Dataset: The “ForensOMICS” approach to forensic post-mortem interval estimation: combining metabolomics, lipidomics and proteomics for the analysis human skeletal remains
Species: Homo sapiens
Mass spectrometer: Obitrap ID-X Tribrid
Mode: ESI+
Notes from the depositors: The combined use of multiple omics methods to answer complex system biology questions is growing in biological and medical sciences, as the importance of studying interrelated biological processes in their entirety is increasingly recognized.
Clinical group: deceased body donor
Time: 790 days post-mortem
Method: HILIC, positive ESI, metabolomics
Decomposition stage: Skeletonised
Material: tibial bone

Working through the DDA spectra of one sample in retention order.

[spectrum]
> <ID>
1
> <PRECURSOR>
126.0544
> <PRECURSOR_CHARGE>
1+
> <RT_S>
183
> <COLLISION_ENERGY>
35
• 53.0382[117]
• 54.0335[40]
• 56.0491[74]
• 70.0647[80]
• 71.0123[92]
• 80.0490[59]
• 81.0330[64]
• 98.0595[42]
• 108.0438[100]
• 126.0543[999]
Composition C6H8NO2+; not identified further.
Peaks: m/z 126.0543 precursor | m/z 108.0438 C6H6NO+ (loss of H2O) | m/z 98.0595 C5H8NO+ (loss of CO) | m/z 81.0330 C5H5O+ (loss of CH3NO) | m/z 80.0490 C5H6N+ (loss of CH2O2) | m/z 71.0123 C3H3O2+ (loss of C3H5N) | m/z 70.0647 C4H8N+ (loss of C2O2) | m/z 56.0491 C3H6N+ (loss of C3H2O2) | m/z 54.0335 C3H4N+ (loss of C3H4O2) | m/z 53.0382 C4H5+ (loss of C2H3NO2)

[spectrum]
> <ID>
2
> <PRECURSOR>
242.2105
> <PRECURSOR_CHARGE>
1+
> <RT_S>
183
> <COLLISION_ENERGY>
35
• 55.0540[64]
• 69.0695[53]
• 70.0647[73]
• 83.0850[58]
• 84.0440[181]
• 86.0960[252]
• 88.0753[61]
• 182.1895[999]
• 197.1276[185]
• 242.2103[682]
Composition C14H28NO2+; not identified further.
Peaks: m/z 242.2103 precursor | m/z 182.1895 C12H24N+ (loss of C2H4O2) | m/z 88.0753 C4H10NO+ (loss of C10H18O) | m/z 86.0960 C5H12N+ (loss of C9H16O2) | m/z 84.0440 C4H6NO+ (loss of C10H22O) | m/z 83.0850 C6H11+ (loss of C8H17NO2) | m/z 70.0647 C4H8N+ (loss of C10H20O2) | m/z 69.0695 C5H9+ (loss of C9H19NO2) | m/z 55.0540 C4H7+ (loss of C10H21NO2)

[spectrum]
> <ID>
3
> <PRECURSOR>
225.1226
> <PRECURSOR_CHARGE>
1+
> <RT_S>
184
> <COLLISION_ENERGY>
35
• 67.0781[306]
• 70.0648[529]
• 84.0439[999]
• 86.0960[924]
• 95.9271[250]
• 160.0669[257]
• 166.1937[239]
Composition C11H17N2O3+; not identified further.
Peaks: m/z 86.0960 C5H12N+ (loss of C6H5NO3) | m/z 84.0439 C4H6NO+ (loss of C7H11NO2) | m/z 70.0648 C4H8N+ (loss of C7H9NO3)
Possible structures for C11H18N2O4 [M+H-H2O]+ (probability): Pyroglutamylleucine, CC(C)CC(NC(=O)C1CCC(=O)N1)C(=O)O: 0.20 | PyroglutamylIsoleucine, CCC(C)C(NC(=O)C1CCC(=O)N1)C(=O)O: 0.03 | 3-(5-butan-2-yl-3,6-dioxopiperazin-2-yl)propanoic acid, CCC(C)C1NC(=O)C(CCC(=O)O)NC1=O: 0.03 | other: 0.74

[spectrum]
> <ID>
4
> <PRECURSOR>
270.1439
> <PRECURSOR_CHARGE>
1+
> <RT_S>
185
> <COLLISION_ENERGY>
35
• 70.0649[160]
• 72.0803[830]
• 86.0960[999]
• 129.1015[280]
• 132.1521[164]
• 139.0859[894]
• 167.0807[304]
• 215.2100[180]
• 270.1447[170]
Ion formula probably C12H20N3O4+.
Peaks: m/z 270.1447 precursor | m/z 167.0807 C8H11N2O2+ (loss of C4H9NO2) | m/z 139.0859 C7H11N2O+ (loss of C5H9NO3) | m/z 129.1015 C6H13N2O+ (loss of C6H7NO3) | m/z 86.0960 C5H12N+ (loss of C7H8N2O4) | m/z 72.0803 C4H10N+ (loss of C8H10N2O4) | m/z 70.0649 C4H8N+

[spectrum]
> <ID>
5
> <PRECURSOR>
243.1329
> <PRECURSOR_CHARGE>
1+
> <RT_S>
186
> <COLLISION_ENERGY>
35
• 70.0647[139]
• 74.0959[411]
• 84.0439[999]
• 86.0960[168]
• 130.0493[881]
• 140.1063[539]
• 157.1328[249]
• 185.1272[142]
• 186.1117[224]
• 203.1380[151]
Composition C11H19N2O4+; not identified further. Likely class: Carboxylic acids and derivatives.
Peaks: m/z 186.1117 C9H16NO3+ (loss of C2H3NO) | m/z 185.1272 C9H17N2O2+ (loss of C2H2O2) | m/z 157.1328 C8H17N2O+ (loss of C3H2O3) | m/z 140.1063 C8H14NO+ (loss of C3H5NO3) | m/z 130.0493 C5H8NO3+ (loss of C6H11NO) | m/z 86.0960 C5H12N+ (loss of C6H7NO4) | m/z 84.0439 C4H6NO+ (loss of C7H13NO3) | m/z 74.0959 C4H12N+ (loss of C7H7NO4) | m/z 70.0647 C4H8N+ (loss of C7H11NO4)

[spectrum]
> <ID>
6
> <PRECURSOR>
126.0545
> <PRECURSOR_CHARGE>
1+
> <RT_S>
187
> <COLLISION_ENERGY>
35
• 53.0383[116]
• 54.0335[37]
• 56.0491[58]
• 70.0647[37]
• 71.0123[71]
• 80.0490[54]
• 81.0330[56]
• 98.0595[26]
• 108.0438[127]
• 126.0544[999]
Composition C6H8NO2+; not identified further.
Peaks: m/z 126.0544 precursor | m/z 108.0438 C6H6NO+ (loss of H2O) | m/z 98.0595 C5H8NO+ (loss of CO) | m/z 81.0330 C5H5O+ (loss of CH3NO) | m/z 80.0490 C5H6N+ (loss of CH2O2) | m/z 71.0123 C3H3O2+ (loss of C3H5N) | m/z 70.0647 C4H8N+ (loss of C2O2) | m/z 56.0491 C3H6N+ (loss of C3H2O2) | m/z 54.0335 C3H4N+ (loss of C3H4O2) | m/z 53.0383 C4H5+ (loss of C2H3NO2)

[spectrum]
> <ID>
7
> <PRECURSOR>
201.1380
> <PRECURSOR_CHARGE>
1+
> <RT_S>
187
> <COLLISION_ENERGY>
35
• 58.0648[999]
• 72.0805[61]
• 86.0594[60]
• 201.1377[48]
Composition C13H17N2+; not identified further.
Peaks: m/z 201.1377 precursor | m/z 72.0805 C4H10N+ (loss of C9H7N) | m/z 58.0648 C3H8N+ (loss of C10H9N)
Possible structures for C13H17N2 [M]+ (probability): 2,2-dimethyl-1,3,4,5-tetrahydropyrido[4,3-b]indol-2-ium, C[N+]1(C)CCc2[nH]c3ccccc3c2C1: 0.13 | other: 0.87

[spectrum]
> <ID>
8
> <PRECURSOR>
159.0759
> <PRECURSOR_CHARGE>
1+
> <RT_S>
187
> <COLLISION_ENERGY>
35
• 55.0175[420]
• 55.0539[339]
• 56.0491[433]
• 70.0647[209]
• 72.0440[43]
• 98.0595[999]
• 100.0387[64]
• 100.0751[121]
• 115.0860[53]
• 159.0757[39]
Composition C6H11N2O3+; not identified further.
Peaks: m/z 159.0757 precursor | m/z 115.0860 C5H11N2O+ (loss of CO2) | m/z 100.0751 C5H10NO+ (loss of CHNO2) | m/z 100.0387 C4H6NO2+ (loss of C2H5NO) | m/z 98.0595 C5H8NO+ (loss of CH3NO2) | m/z 72.0440 C3H6NO+ (loss of C3H5NO2) | m/z 70.0647 C4H8N+ (loss of C2H3NO3) | m/z 56.0491 C3H6N+ (loss of C3H5NO3) | m/z 55.0539 C4H7+ (loss of C2H4N2O3) | m/z 55.0175 C3H3O+ (loss of C3H8N2O2)
Possible structures for C6H10N2O3 [M+H]+ (probability): (5-oxopyrrolidin-2-yl)methylcarbamic acid, O=C(O)NCC1CCC(=O)N1: 0.08 | 3-(2-oxo-1,3-oxazolidin-5-yl)propanamide, NC(=O)CCC1CNC(=O)O1: 0.05 | (6-oxopiperidin-3-yl)carbamic acid, O=C(O)NC1CCC(=O)NC1: 0.03 | other: 0.84

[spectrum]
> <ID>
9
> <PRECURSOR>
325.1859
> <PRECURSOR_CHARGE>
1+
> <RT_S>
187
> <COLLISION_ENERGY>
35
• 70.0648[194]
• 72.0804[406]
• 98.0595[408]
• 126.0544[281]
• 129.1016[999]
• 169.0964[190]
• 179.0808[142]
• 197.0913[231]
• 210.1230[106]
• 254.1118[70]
Ion C15H25N4O4+, likely [M+H]+ of C15H24N4O4; structure open.
Peaks: m/z 254.1118 C11H16N3O4+ (loss of C4H9N) | m/z 210.1230 C10H16N3O2+ (loss of C5H9NO2) | m/z 197.0913 C9H13N2O3+ (loss of C6H12N2O) | m/z 179.0808 C9H11N2O2+ (loss of C6H14N2O2) | m/z 169.0964 C8H13N2O2+ (loss of C7H12N2O2) | m/z 129.1016 C6H13N2O+ (loss of C9H12N2O3) | m/z 126.0544 C6H8NO2+ (loss of C9H17N3O2) | m/z 98.0595 C5H8NO+ | m/z 72.0804 C4H10N+ | m/z 70.0648 C4H8N+
Possible structures for C15H24N4O4 [M+H]+ (probability): CC(NC(=O)C1CCCN1C=O)C(=O)NCC(=O)N1CCCC1 (in silico): 0.16 | other: 0.84

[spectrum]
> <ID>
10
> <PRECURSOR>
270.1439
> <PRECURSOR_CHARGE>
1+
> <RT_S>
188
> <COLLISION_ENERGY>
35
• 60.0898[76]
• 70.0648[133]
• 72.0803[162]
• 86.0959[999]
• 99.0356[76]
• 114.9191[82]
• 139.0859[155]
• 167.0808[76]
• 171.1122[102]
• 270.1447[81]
Ion formula probably C12H20N3O4+.
Peaks: m/z 270.1447 precursor | m/z 171.1122 C8H15N2O2+ (loss of C4H5NO2) | m/z 167.0808 C8H11N2O2+ (loss of C4H9NO2) | m/z 139.0859 C7H11N2O+ (loss of C5H9NO3) | m/z 86.0959 C5H12N+ (loss of C7H8N2O4) | m/z 72.0803 C4H10N+ (loss of C8H10N2O4) | m/z 70.0648 C4H8N+

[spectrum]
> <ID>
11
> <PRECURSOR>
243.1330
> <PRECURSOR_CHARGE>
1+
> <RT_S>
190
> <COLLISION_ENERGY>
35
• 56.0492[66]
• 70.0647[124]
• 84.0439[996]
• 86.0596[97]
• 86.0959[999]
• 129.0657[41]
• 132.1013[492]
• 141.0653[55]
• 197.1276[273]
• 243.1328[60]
Composition C11H19N2O4+; not identified further.
Peaks: m/z 243.1328 precursor | m/z 197.1276 C10H17N2O2+ (loss of CH2O2) | m/z 141.0653 C6H9N2O2+ (loss of C5H10O2) | m/z 132.1013 C6H14NO2+ (loss of C5H5NO2) | m/z 129.0657 C5H9N2O2+ (loss of C6H10O2) | m/z 86.0959 C5H12N+ (loss of C6H7NO4) | m/z 86.0596 C4H8NO+ (loss of C7H11NO3) | m/z 84.0439 C4H6NO+ (loss of C7H13NO3) | m/z 70.0647 C4H8N+ (loss of C7H11NO4) | m/z 56.0492 C3H6N+ (loss of C8H13NO4)

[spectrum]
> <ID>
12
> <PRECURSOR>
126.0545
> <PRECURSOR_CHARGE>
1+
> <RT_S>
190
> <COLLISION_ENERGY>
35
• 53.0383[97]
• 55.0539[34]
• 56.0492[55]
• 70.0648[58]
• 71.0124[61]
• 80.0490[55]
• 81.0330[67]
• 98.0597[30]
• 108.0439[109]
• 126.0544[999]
Composition C6H8NO2+; not identified further.
Peaks: m/z 126.0544 precursor | m/z 108.0439 C6H6NO+ (loss of H2O) | m/z 98.0597 C5H8NO+ (loss of CO) | m/z 81.0330 C5H5O+ (loss of CH3NO) | m/z 80.0490 C5H6N+ (loss of CH2O2) | m/z 71.0124 C3H3O2+ (loss of C3H5N) | m/z 70.0648 C4H8N+ (loss of C2O2) | m/z 56.0492 C3H6N+ (loss of C3H2O2) | m/z 55.0539 C4H7+ (loss of C2HNO2) | m/z 53.0383 C4H5+ (loss of C2H3NO2)

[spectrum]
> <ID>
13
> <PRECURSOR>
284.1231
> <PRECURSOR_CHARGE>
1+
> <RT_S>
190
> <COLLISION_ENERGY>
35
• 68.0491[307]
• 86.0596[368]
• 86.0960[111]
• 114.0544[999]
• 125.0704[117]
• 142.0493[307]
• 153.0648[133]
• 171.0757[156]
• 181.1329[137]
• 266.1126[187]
Composition C12H18N3O5+; not identified further.
Peaks: m/z 266.1126 C12H16N3O4+ (loss of H2O) | m/z 181.1329 C10H17N2O+ (loss of C2HNO4) | m/z 171.0757 C7H11N2O3+ (loss of C5H7NO2) | m/z 153.0648 C7H9N2O2+ (loss of C5H9NO3) | m/z 142.0493 C6H8NO3+ (loss of C6H10N2O2) | m/z 125.0704 C6H9N2O+ (loss of C6H9NO4) | m/z 114.0544 C5H8NO2+ (loss of C7H10N2O3) | m/z 86.0960 C5H12N+ (loss of C7H6N2O5) | m/z 86.0596 C4H8NO+ (loss of C8H10N2O4) | m/z 68.0491 C4H6N+

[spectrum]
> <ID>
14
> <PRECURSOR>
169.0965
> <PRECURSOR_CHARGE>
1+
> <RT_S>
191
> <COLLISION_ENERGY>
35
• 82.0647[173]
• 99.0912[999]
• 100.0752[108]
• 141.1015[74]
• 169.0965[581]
Composition C8H13N2O2+; not identified further.
Peaks: m/z 169.0965 precursor | m/z 141.1015 C7H13N2O+ (loss of CO) | m/z 100.0752 C5H10NO+ (loss of C3H3NO) | m/z 99.0912 C5H11N2+ (loss of C3H2O2) | m/z 82.0647 C5H8N+ (loss of C3H5NO2)

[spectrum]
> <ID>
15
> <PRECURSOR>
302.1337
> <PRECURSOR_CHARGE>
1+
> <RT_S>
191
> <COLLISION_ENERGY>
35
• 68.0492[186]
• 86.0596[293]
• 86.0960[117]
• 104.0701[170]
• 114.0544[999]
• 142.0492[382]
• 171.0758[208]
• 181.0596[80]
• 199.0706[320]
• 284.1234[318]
Ion C12H20N3O6+, likely [M+H]+ of C12H19N3O6; structure open. Likely class: Carboxylic acids and derivatives.
Peaks: m/z 284.1234 C12H18N3O5+ (loss of H2O) | m/z 199.0706 C8H11N2O4+ (loss of C4H9NO2) | m/z 181.0596 C8H9N2O3+ (loss of C4H11NO3) | m/z 171.0758 C7H11N2O3+ (loss of C5H9NO3) | m/z 142.0492 C6H8NO3+ (loss of C6H12N2O3) | m/z 114.0544 C5H8NO2+ (loss of C7H12N2O4) | m/z 104.0701 C4H10NO2+ (loss of C8H10N2O4) | m/z 86.0960 C5H12N+ | m/z 86.0596 C4H8NO+ | m/z 68.0492 C4H6N+

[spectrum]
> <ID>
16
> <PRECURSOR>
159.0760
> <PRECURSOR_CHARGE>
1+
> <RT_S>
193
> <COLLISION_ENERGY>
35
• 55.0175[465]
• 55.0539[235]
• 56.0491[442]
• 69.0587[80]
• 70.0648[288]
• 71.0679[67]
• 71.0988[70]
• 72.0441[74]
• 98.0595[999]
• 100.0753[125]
Composition C6H11N2O3+; not identified further.
Peaks: m/z 100.0753 C5H10NO+ (loss of CHNO2) | m/z 98.0595 C5H8NO+ (loss of CH3NO2) | m/z 72.0441 C3H6NO+ (loss of C3H5NO2) | m/z 70.0648 C4H8N+ (loss of C2H3NO3) | m/z 56.0491 C3H6N+ (loss of C3H5NO3) | m/z 55.0539 C4H7+ (loss of C2H4N2O3) | m/z 55.0175 C3H3O+ (loss of C3H8N2O2)
Possible structures for C6H10N2O3 [M+H]+ (probability): (5-oxopyrrolidin-2-yl)methylcarbamic acid, O=C(O)NCC1CCC(=O)N1: 0.08 | 3-(2-oxo-1,3-oxazolidin-5-yl)propanamide, NC(=O)CCC1CNC(=O)O1: 0.05 | (6-oxopiperidin-3-yl)carbamic acid, O=C(O)NC1CCC(=O)NC1: 0.03 | other: 0.84

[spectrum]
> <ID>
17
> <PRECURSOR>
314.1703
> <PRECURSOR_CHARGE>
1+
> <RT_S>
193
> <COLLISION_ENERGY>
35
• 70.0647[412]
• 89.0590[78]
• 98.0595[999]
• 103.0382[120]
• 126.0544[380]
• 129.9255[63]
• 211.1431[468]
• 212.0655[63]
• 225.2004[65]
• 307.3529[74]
Ion C14H24N3O5+, likely [M+H]+ of C14H23N3O5; structure open.
Peaks: m/z 212.0655 C8H10N3O4+ (loss of C6H14O) | m/z 211.1431 C11H19N2O2+ (loss of C3H5NO3) | m/z 126.0544 C6H8NO2+ (loss of C8H16N2O3) | m/z 103.0382 C4H7O3+ | m/z 98.0595 C5H8NO+ | m/z 89.0590 C4H9O2+ | m/z 70.0647 C4H8N+
Possible structures for C14H23N3O5 [M+H]+ (probability): CC(C)CC(NC(=O)C1CCCN1C=O)C(=O)NCC(=O)O (in silico): 0.08 | CCC(C)C(NC(=O)C1CCCN1C=O)C(=O)NCC(=O)O (in silico): 0.08 | other: 0.84

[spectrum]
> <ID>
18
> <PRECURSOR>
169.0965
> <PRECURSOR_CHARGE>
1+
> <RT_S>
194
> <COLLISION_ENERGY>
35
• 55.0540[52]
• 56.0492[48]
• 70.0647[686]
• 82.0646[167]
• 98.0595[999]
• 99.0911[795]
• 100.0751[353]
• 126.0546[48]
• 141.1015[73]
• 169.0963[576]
Composition C8H13N2O2+; not identified further.
Peaks: m/z 169.0963 precursor | m/z 141.1015 C7H13N2O+ (loss of CO) | m/z 126.0546 C6H8NO2+ (loss of C2H5N) | m/z 100.0751 C5H10NO+ (loss of C3H3NO) | m/z 99.0911 C5H11N2+ (loss of C3H2O2) | m/z 98.0595 C5H8NO+ (loss of C3H5NO) | m/z 82.0646 C5H8N+ (loss of C3H5NO2) | m/z 70.0647 C4H8N+ (loss of C4H5NO2) | m/z 56.0492 C3H6N+ (loss of C5H7NO2) | m/z 55.0540 C4H7+ (loss of C4H6N2O2)

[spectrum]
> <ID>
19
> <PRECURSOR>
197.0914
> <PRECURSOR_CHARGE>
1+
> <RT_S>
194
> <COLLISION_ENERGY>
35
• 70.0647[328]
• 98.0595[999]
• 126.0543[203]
Composition C9H13N2O3+; not identified further.
Peaks: m/z 126.0543 C6H8NO2+ (loss of C3H5NO) | m/z 98.0595 C5H8NO+ (loss of C4H5NO2) | m/z 70.0647 C4H8N+ (loss of C5H5NO3)
Possible structures for C9H14N2O4 [M+H-H2O]+ (probability): 2-[[2-(2-oxopyrrolidin-1-yl)acetyl]amino]propanoic acid, CC(NC(=O)CN1CCCC1=O)C(=O)O: 0.23 | other: 0.77

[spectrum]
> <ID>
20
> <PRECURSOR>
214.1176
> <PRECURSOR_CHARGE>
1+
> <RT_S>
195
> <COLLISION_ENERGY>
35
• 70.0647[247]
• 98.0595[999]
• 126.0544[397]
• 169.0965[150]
Ion C9H16N3O3+, likely [M+H]+ of C9H15N3O3; structure open.
Peaks: m/z 169.0965 C8H13N2O2+ (loss of CH3NO) | m/z 126.0544 C6H8NO2+ (loss of C3H8N2O) | m/z 98.0595 C5H8NO+ (loss of C4H8N2O2) | m/z 70.0647 C4H8N+ (loss of C5H8N2O3)
Possible structures for C9H15N3O3 [M+H]+ (probability): CC(NC(=O)C1CCCN1C=O)C(N)=O (in silico): 0.13 | 2-[[2-(2-oxopyrrolidin-1-yl)acetyl]amino]propanamide, CC(NC(=O)CN1CCCC1=O)C(N)=O: 0.08 | other: 0.79

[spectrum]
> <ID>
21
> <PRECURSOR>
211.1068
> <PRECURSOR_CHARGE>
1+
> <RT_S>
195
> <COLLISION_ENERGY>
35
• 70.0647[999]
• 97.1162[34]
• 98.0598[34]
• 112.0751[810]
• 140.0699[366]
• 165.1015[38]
Composition C10H15N2O3+; not identified further.
Peaks: m/z 140.0699 C7H10NO2+ (loss of C3H5NO) | m/z 112.0751 C6H10NO+ (loss of C4H5NO2) | m/z 70.0647 C4H8N+ (loss of C6H7NO3)
Possible structures for C10H16N2O4 [M+H-H2O]+ (probability): CC(=O)N1CCCC1C(=O)NC(C)C(=O)O (in silico): 0.15 | other: 0.85

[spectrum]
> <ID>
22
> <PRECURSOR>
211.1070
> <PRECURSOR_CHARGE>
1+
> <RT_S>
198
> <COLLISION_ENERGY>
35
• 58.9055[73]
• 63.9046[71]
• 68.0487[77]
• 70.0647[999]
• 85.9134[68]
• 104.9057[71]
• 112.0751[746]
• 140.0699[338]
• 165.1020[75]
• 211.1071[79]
Composition C10H15N2O3+; not identified further.
Peaks: m/z 211.1071 precursor | m/z 165.1020 C9H13N2O+ (loss of CH2O2) | m/z 140.0699 C7H10NO2+ (loss of C3H5NO) | m/z 112.0751 C6H10NO+ (loss of C4H5NO2) | m/z 70.0647 C4H8N+ (loss of C6H7NO3) | m/z 68.0487 C4H6N+ (loss of C6H9NO3)
Possible structures for C10H16N2O4 [M+H-H2O]+ (probability): CC(=O)N1CCCC1C(=O)NC(C)C(=O)O (in silico): 0.15 | other: 0.85

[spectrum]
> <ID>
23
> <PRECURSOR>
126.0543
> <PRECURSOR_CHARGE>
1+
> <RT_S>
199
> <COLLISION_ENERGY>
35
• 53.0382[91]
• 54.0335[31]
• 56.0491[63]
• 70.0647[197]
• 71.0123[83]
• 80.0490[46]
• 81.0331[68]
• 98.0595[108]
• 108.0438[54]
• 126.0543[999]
Composition C6H8NO2+; not identified further.
Peaks: m/z 126.0543 precursor | m/z 108.0438 C6H6NO+ (loss of H2O) | m/z 98.0595 C5H8NO+ (loss of CO) | m/z 81.0331 C5H5O+ (loss of CH3NO) | m/z 80.0490 C5H6N+ (loss of CH2O2) | m/z 71.0123 C3H3O2+ (loss of C3H5N) | m/z 70.0647 C4H8N+ (loss of C2O2) | m/z 56.0491 C3H6N+ (loss of C3H2O2) | m/z 54.0335 C3H4N+ (loss of C3H4O2) | m/z 53.0382 C4H5+ (loss of C2H3NO2)

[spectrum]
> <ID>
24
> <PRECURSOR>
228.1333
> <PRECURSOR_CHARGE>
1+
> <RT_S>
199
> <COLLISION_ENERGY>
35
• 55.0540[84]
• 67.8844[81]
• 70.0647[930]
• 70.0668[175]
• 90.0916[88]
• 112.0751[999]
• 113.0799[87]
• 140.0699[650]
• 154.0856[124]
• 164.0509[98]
Ion C10H18N3O3+, likely [M+H]+ of C10H17N3O3; structure open.
Peaks: m/z 154.0856 C8H12NO2+ (loss of C2H6N2O) | m/z 140.0699 C7H10NO2+ (loss of C3H8N2O) | m/z 112.0751 C6H10NO+ (loss of C4H8N2O2) | m/z 90.0916 C4H12NO+ (loss of C6H6N2O2) | m/z 70.0647 C4H8N+ (loss of C6H10N2O3) | m/z 55.0540 C4H7+ (loss of C6H11N3O3)
Possible structures for C10H17N3O3 [M+H]+ (probability): CC(=O)N1CCCC1C(=O)NC(C)C(N)=O (in silico): 0.16 | other: 0.84

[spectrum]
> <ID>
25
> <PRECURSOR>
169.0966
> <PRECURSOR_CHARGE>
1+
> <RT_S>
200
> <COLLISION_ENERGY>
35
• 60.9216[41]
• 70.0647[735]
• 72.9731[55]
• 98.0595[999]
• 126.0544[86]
Composition C8H13N2O2+; not identified further.
Peaks: m/z 126.0544 C6H8NO2+ (loss of C2H5N) | m/z 98.0595 C5H8NO+ (loss of C3H5NO) | m/z 70.0647 C4H8N+ (loss of C4H5NO2)

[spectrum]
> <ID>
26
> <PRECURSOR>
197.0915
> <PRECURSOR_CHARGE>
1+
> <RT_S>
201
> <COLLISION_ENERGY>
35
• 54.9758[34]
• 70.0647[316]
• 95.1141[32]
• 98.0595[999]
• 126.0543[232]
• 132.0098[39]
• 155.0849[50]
Composition C9H13N2O3+; not identified further.
Peaks: m/z 126.0543 C6H8NO2+ (loss of C3H5NO) | m/z 98.0595 C5H8NO+ (loss of C4H5NO2) | m/z 70.0647 C4H8N+ (loss of C5H5NO3)
Possible structures for C9H14N2O4 [M+H-H2O]+ (probability): 2-[[2-(2-oxopyrrolidin-1-yl)acetyl]amino]propanoic acid, CC(NC(=O)CN1CCCC1=O)C(=O)O: 0.23 | other: 0.77

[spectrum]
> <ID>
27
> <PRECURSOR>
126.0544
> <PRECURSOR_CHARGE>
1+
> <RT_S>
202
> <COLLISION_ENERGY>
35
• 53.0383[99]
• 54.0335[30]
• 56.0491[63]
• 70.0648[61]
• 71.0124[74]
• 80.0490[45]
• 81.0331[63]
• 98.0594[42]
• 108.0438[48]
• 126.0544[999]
Composition C6H8NO2+; not identified further.
Peaks: m/z 126.0544 precursor | m/z 108.0438 C6H6NO+ (loss of H2O) | m/z 98.0594 C5H8NO+ (loss of CO) | m/z 81.0331 C5H5O+ (loss of CH3NO) | m/z 80.0490 C5H6N+ (loss of CH2O2) | m/z 71.0124 C3H3O2+ (loss of C3H5N) | m/z 70.0648 C4H8N+ (loss of C2O2) | m/z 56.0491 C3H6N+ (loss of C3H2O2) | m/z 54.0335 C3H4N+ (loss of C3H4O2) | m/z 53.0383 C4H5+ (loss of C2H3NO2)

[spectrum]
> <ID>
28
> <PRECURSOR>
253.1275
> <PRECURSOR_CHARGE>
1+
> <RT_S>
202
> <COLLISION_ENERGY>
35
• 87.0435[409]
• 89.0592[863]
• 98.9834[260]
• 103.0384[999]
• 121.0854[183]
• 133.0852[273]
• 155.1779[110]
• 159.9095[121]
Ion C10H21O7+, likely [M+H]+ of C10H20O7; structure open.
Peaks: m/z 133.0852 C6H13O3+ (loss of C4H8O4) | m/z 121.0854 C5H13O3+ (loss of C5H8O4) | m/z 103.0384 C4H7O3+ (loss of C6H14O4) | m/z 89.0592 C4H9O2+ (loss of C6H12O5) | m/z 87.0435 C4H7O2+ (loss of C6H14O5)
Possible structures for C10H20O7 [M+H]+ (probability): O=C(CO)OCCOCCOCCOCCO: 0.16 | other: 0.84

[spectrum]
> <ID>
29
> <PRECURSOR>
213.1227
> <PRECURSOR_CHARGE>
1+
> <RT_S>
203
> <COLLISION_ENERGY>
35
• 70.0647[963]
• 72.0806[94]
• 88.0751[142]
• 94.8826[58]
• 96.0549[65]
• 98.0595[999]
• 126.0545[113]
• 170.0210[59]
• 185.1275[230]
Ion C10H17N2O3+, likely [M+H]+ of C10H16N2O3; structure open. Likely class: Carboxylic acids and derivatives.
Peaks: m/z 185.1275 C9H17N2O2+ (loss of CO) | m/z 126.0545 C6H8NO2+ (loss of C4H9NO) | m/z 98.0595 C5H8NO+ (loss of C5H9NO2) | m/z 88.0751 C4H10NO+ (loss of C6H7NO2) | m/z 72.0806 C4H10N+ (loss of C6H7NO3) | m/z 70.0647 C4H8N+ (loss of C6H9NO3)
Possible structures for C10H16N2O3 [M+H]+ (probability): 2-(morpholine-4-carbonyl)pyrrolidine-1-carbaldehyde, O=CN1CCCC1C(=O)N1CCOCC1: 0.31 | other: 0.69

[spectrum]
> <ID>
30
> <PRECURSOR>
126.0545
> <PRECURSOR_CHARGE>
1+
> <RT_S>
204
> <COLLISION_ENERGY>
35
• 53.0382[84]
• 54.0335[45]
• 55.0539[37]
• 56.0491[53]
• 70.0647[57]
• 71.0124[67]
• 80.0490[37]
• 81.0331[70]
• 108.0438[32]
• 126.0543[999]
Composition C6H8NO2+; not identified further.
Peaks: m/z 126.0543 precursor | m/z 108.0438 C6H6NO+ (loss of H2O) | m/z 81.0331 C5H5O+ (loss of CH3NO) | m/z 80.0490 C5H6N+ (loss of CH2O2) | m/z 71.0124 C3H3O2+ (loss of C3H5N) | m/z 70.0647 C4H8N+ (loss of C2O2) | m/z 56.0491 C3H6N+ (loss of C3H2O2) | m/z 55.0539 C4H7+ (loss of C2HNO2) | m/z 54.0335 C3H4N+ (loss of C3H4O2) | m/z 53.0382 C4H5+ (loss of C2H3NO2)
